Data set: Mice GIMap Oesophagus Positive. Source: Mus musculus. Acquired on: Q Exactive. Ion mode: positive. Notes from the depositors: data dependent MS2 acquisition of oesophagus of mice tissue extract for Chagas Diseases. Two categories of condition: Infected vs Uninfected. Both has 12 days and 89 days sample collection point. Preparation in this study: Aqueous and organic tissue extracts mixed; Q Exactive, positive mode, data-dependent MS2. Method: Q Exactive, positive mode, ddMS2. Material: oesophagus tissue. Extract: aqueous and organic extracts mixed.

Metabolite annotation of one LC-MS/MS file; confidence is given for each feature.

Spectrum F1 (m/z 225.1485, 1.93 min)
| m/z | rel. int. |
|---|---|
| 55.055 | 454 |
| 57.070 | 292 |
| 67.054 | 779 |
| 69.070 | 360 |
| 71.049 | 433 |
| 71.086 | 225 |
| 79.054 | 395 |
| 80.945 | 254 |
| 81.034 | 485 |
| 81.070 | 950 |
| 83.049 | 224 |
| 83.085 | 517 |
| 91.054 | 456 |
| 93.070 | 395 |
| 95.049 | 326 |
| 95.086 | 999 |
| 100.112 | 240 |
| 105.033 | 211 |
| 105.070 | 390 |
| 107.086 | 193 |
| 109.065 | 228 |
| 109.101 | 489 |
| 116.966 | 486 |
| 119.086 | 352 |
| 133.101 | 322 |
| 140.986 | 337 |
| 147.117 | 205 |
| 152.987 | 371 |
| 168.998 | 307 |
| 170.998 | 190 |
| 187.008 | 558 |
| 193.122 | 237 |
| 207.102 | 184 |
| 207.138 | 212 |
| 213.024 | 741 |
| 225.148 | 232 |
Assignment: Ion C13H21O3+, likely [M+H]+ of C13H20O3; structure open. Estimated probability 0.92.
Peaks:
  225.148: C13H21O3+ (precursor)
  207.138: C13H19O2+ (loss of H2O)
  193.122: C12H17O2+ (loss of CH4O)
  147.117: C11H15+ (loss of C2H6O3)
  133.101: C10H13+ (loss of C3H8O3)
  119.086: C9H11+
  109.101: C8H13+
  109.065: C7H9O+
  107.086: C8H11+
  105.070: C8H9+
  105.033: C7H5O+
  95.086: C7H11+
  95.049: C6H7O+
  93.070: C7H9+
  91.054: C7H7+
  83.085: C6H11+
  83.049: C5H7O+
  81.070: C6H9+
  81.034: C5H5O+
  79.054: C6H7+
  71.086: C5H11+
  71.049: C4H7O+
  69.070: C5H9+
  67.054: C5H7+
  57.070: C4H9+
  55.055: C4H7+

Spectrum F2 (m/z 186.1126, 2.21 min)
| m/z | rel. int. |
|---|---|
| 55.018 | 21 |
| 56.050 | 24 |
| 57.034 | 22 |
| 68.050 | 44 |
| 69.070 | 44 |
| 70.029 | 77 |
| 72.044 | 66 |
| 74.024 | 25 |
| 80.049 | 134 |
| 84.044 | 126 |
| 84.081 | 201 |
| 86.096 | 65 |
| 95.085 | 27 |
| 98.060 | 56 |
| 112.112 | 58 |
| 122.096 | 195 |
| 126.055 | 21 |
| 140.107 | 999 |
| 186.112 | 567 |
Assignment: Ion formula C9H16NO3+; adduct and structure open. Likely class: Carboxylic acids and derivatives. Estimated probability 1.00.
Peaks:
  186.112: C9H16NO3+ (precursor)
  140.107: C8H14NO+ (loss of CH2O2)
  122.096: C8H12N+ (loss of CH2O2 + H2O)
  112.112: C7H14N+ (loss of C2H2O3)
  98.060: C5H8NO+ (loss of C4H8O2)
  86.096: C5H12N+
  84.081: C5H10N+
  84.044: C4H6NO+
  80.049: C5H6N+
  72.044: C3H6NO+
  70.029: C3H4NO+
  69.070: C5H9+
  68.050: C4H6N+

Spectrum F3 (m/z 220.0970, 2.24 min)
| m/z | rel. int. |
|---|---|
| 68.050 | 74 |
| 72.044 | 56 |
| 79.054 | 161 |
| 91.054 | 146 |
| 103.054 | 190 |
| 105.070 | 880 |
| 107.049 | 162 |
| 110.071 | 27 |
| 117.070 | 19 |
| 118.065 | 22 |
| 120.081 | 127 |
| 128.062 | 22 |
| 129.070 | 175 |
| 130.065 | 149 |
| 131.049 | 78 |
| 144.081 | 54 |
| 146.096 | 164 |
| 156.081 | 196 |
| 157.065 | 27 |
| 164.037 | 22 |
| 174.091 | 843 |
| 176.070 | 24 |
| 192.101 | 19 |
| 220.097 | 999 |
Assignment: Ion formula C12H14NO3+; adduct and structure open. Likely class: Carboxylic acids and derivatives. Estimated probability 0.99.
Peaks:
  220.097: C12H14NO3+ (precursor)
  174.091: C11H12NO+ (loss of CH2O2)
  156.081: C11H10N+ (loss of CH2O2 + H2O)
  146.096: C10H12N+ (loss of C2H2O3)
  144.081: C10H10N+ (loss of C2H4O3)
  131.049: C9H7O+ (loss of C3H7NO2)
  130.065: C9H8N+ (loss of C3H6O3)
  129.070: C10H9+ (loss of C2H5NO3)
  120.081: C8H10N+
  107.049: C7H7O+
  105.070: C8H9+
  103.054: C8H7+
  91.054: C7H7+
  79.054: C6H7+
  72.044: C3H6NO+
  68.050: C4H6N+

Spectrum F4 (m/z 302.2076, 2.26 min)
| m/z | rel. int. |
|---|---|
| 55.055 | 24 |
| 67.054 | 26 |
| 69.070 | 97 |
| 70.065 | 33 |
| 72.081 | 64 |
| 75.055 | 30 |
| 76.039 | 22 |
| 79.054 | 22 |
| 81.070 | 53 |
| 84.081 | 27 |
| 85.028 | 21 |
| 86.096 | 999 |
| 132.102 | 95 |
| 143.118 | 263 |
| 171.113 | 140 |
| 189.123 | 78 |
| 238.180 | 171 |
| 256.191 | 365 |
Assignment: Ion C14H28N3O4+, likely [M+H]+ of C14H27N3O4; structure open. Estimated probability 0.92.
Ranked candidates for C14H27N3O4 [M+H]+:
  Gly-Ile-Ile, CCC(C)C(NC(=O)C(NC(=O)CN)C(C)CC)C(=O)O, p=17%
  Gly-Leu-Ile, CCC(C)C(NC(=O)C(CC(C)C)NC(=O)CN)C(=O)O, p=5%
  Gly-Ile-Leu, CCC(C)C(NC(=O)CN)C(=O)NC(CC(C)C)C(=O)O, p=4%
  something else, p=74%
Peaks:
  189.123: C8H17N2O3+
  171.113: C8H15N2O2+
  143.118: C7H15N2O+
  132.102: C6H14NO2+
  86.096: C5H12N+
  81.070: C6H9+
  72.081: C4H10N+
  69.070: C5H9+

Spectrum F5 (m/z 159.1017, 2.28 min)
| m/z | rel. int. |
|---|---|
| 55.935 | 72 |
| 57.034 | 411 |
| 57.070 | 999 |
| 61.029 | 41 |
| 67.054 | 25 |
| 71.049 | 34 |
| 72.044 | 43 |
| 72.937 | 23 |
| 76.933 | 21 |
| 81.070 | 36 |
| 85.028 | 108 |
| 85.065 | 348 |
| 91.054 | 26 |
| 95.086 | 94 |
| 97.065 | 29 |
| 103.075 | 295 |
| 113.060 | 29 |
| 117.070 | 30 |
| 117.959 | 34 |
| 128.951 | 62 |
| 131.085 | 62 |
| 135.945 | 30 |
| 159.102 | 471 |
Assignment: Ion formula C8H15O3+; adduct and structure open. Estimated probability 0.99.
Ranked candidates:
  3-oxopropyl 3-methylbutanoate, CC(C)CC(=O)OCCC=O as [M+H]+, p=18%
  3-(3-methylbutyryl)-glycerol, CC(C)CC(=O)OCC(O)CO as [M+H-H2O]+, p=7%
  pentanoic acid 2,3-dihydroxy-propyl ester, CCCCC(=O)OCC(O)CO as [M+H-H2O]+, p=5%
  something else, p=70%
Peaks:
  159.102: C8H15O3+ (precursor)
  103.075: C5H11O2+ (loss of C3H4O)
  95.086: C7H11+ (loss of CH2O2 + H2O)
  85.065: C5H9O+ (loss of C3H6O2)
  85.028: C4H5O2+ (loss of C4H10O)
  61.029: C2H5O2+ (loss of C6H10O)
  57.070: C4H9+
  57.034: C3H5O+

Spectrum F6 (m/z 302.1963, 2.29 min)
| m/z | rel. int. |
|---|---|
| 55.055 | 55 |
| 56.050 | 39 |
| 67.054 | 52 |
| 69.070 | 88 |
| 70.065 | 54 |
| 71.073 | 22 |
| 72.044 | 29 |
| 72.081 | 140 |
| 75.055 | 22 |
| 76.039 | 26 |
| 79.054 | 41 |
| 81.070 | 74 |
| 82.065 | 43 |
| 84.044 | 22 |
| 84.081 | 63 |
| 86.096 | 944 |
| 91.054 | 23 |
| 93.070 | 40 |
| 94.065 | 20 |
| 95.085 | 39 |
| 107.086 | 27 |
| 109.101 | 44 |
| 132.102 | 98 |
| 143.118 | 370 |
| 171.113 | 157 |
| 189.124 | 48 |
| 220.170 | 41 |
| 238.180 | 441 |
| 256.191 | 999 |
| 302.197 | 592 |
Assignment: Ion C15H28NO5+, likely [M+H]+ of C15H27NO5; structure open. Estimated probability 0.71.
Peaks:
  302.197: C15H28NO5+ (precursor)
  256.191: C14H26NO3+ (loss of CH2O2)
  238.180: C14H24NO2+ (loss of CH2O2 + H2O)
  220.170: C14H22NO+ (loss of CH6O4)
  132.102: C6H14NO2+
  109.101: C8H13+
  86.096: C5H12N+
  84.081: C5H10N+
  82.065: C5H8N+
  81.070: C6H9+
  79.054: C6H7+
  72.081: C4H10N+
  70.065: C4H8N+
  69.070: C5H9+
  67.054: C5H7+
  55.055: C4H7+

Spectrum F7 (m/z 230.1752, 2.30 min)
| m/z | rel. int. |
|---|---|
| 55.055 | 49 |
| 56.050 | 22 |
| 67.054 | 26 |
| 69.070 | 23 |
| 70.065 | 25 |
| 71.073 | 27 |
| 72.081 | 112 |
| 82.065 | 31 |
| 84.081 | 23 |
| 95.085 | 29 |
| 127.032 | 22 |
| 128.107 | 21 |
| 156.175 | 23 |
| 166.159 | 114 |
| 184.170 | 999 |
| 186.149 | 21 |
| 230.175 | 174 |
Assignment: Ion C12H24NO3+, likely [M+H]+ of C12H23NO3; structure open. Estimated probability 0.82.
Peaks:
  230.175: C12H24NO3+ (precursor)
  184.170: C11H22NO+ (loss of CH2O2)
  166.159: C11H20N+ (loss of CH2O2 + H2O)
  72.081: C4H10N+
  55.055: C4H7+

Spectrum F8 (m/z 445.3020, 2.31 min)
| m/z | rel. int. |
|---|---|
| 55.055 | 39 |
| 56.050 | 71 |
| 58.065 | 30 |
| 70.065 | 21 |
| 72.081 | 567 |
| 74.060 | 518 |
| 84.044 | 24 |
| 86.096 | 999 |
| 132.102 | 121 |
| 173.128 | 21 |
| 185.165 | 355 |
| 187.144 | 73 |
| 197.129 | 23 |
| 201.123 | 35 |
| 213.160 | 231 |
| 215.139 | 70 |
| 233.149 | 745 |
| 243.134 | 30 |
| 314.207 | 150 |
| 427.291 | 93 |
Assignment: Ion C21H41N4O6+, likely [M+H]+ of C21H40N4O6; structure open. Estimated probability 0.99.
Peaks:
  427.291: C21H39N4O5+ (loss of H2O)
  314.207: C15H28N3O4+
  233.149: C10H21N2O4+
  215.139: C10H19N2O3+
  213.160: C11H21N2O2+
  187.144: C9H19N2O2+
  185.165: C10H21N2O+
  132.102: C6H14NO2+
  86.096: C5H12N+
  74.060: C3H8NO+
  72.081: C4H10N+
  56.050: C3H6N+

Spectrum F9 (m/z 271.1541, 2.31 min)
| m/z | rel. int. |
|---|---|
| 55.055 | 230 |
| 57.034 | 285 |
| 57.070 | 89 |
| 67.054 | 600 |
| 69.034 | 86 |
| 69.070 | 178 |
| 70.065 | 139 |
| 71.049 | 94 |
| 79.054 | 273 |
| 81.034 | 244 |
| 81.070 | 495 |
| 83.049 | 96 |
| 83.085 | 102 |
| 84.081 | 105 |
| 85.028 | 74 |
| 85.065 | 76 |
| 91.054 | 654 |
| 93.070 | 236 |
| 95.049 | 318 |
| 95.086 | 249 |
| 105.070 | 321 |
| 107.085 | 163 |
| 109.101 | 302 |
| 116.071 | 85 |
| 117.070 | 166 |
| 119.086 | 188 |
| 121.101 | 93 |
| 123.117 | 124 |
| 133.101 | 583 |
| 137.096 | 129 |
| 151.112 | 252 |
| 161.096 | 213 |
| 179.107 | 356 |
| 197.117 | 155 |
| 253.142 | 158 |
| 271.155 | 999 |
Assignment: Level 4: C14H23O5+.
Peaks:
  271.155: C14H23O5+ (precursor)
  197.117: C11H17O3+ (loss of C3H6O2)
  179.107: C11H15O2+ (loss of C3H8O3)
  161.096: C11H13O+
  151.112: C10H15O+
  137.096: C9H13O+
  133.101: C10H13+
  123.117: C9H15+
  119.086: C9H11+
  117.070: C9H9+
  109.101: C8H13+
  107.085: C8H11+
  105.070: C8H9+
  95.086: C7H11+
  95.049: C6H7O+
  93.070: C7H9+
  91.054: C7H7+
  85.065: C5H9O+
  85.028: C4H5O2+
  83.085: C6H11+
  83.049: C5H7O+
  81.070: C6H9+
  81.034: C5H5O+
  79.054: C6H7+
  71.049: C4H7O+
  69.070: C5H9+
  69.034: C4H5O+
  67.054: C5H7+
  57.070: C4H9+
  57.034: C3H5O+
  55.055: C4H7+

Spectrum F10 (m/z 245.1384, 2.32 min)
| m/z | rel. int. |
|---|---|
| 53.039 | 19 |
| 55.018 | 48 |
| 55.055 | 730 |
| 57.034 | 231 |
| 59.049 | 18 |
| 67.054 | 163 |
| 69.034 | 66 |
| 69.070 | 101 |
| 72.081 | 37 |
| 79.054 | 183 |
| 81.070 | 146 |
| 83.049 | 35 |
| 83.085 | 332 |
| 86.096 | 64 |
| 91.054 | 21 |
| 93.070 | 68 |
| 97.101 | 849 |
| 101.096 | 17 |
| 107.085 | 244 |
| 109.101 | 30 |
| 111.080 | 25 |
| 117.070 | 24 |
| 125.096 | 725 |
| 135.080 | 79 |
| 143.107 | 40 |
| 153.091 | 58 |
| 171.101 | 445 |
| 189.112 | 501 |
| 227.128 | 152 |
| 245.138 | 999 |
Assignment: Ion formula C12H21O5+; adduct and structure open. Estimated probability 1.00.
Peaks:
  245.138: C12H21O5+ (precursor)
  227.128: C12H19O4+ (loss of H2O)
  189.112: C9H17O4+ (loss of C3H4O)
  171.101: C9H15O3+ (loss of C3H6O2)
  153.091: C9H13O2+ (loss of C3H8O3)
  143.107: C8H15O2+
  135.080: C9H11O+
  125.096: C8H13O+
  107.085: C8H11+
  97.101: C7H13+
  93.070: C7H9+
  83.085: C6H11+
  83.049: C5H7O+
  81.070: C6H9+
  79.054: C6H7+
  69.070: C5H9+
  69.034: C4H5O+
  67.054: C5H7+
  57.034: C3H5O+
  55.055: C4H7+
  55.018: C3H3O+

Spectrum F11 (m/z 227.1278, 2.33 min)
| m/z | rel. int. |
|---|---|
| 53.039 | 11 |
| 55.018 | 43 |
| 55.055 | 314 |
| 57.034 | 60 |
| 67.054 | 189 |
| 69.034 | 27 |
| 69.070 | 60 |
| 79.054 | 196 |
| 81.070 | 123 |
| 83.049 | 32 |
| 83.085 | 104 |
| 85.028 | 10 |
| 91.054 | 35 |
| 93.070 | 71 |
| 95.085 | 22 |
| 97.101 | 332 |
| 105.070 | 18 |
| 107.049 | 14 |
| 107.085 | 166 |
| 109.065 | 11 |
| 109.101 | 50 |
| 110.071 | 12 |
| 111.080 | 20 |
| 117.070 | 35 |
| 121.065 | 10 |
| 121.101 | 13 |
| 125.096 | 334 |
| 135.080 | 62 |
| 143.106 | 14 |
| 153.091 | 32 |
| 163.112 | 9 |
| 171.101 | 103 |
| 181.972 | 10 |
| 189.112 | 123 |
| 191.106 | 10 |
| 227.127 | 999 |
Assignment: Level 3: related to the [M+H-H2O]+ ion of Azelaic acid, O=C(O)CCCCCCCC(=O)O, with +C3H4O (+56.0262 Da). (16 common, 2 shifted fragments) That gives C12H19O4+. The formula is firmer than the structure. Co-elutes with F10, which gives this ion as a fragment: possibly formed in the source.
Peaks:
  227.127: C12H19O4+ (precursor)
  191.106: C12H15O2+ (loss of 2 H2O)
  171.101: C9H15O3+ (loss of C3H4O)
  163.112: C11H15O+ (loss of CH2O2 + H2O)
  135.080: C9H11O+ (loss of C3H8O3)
  125.096: C8H13O+
  111.080: C7H11O+
  109.065: C7H9O+
  107.085: C8H11+
  105.070: C8H9+
  97.101: C7H13+
  95.085: C7H11+
  93.070: C7H9+
  91.054: C7H7+
  83.085: C6H11+
  83.049: C5H7O+
  81.070: C6H9+
  79.054: C6H7+
  69.070: C5H9+
  69.034: C4H5O+
  67.054: C5H7+
  57.034: C3H5O+
  55.055: C4H7+
  55.018: C3H3O+
  53.039: C4H5+

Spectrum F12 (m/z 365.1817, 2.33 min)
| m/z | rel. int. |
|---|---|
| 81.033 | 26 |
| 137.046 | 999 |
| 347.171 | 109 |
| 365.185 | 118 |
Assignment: Ion C17H25N4O5+, likely [M+H]+ of C17H24N4O5; structure open. Likely class: Purine nucleosides. Estimated probability 0.96.
Peaks:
  365.185: C17H25N4O5+ (precursor)
  347.171: C17H23N4O4+ (loss of H2O)
  137.046: C5H5N4O+
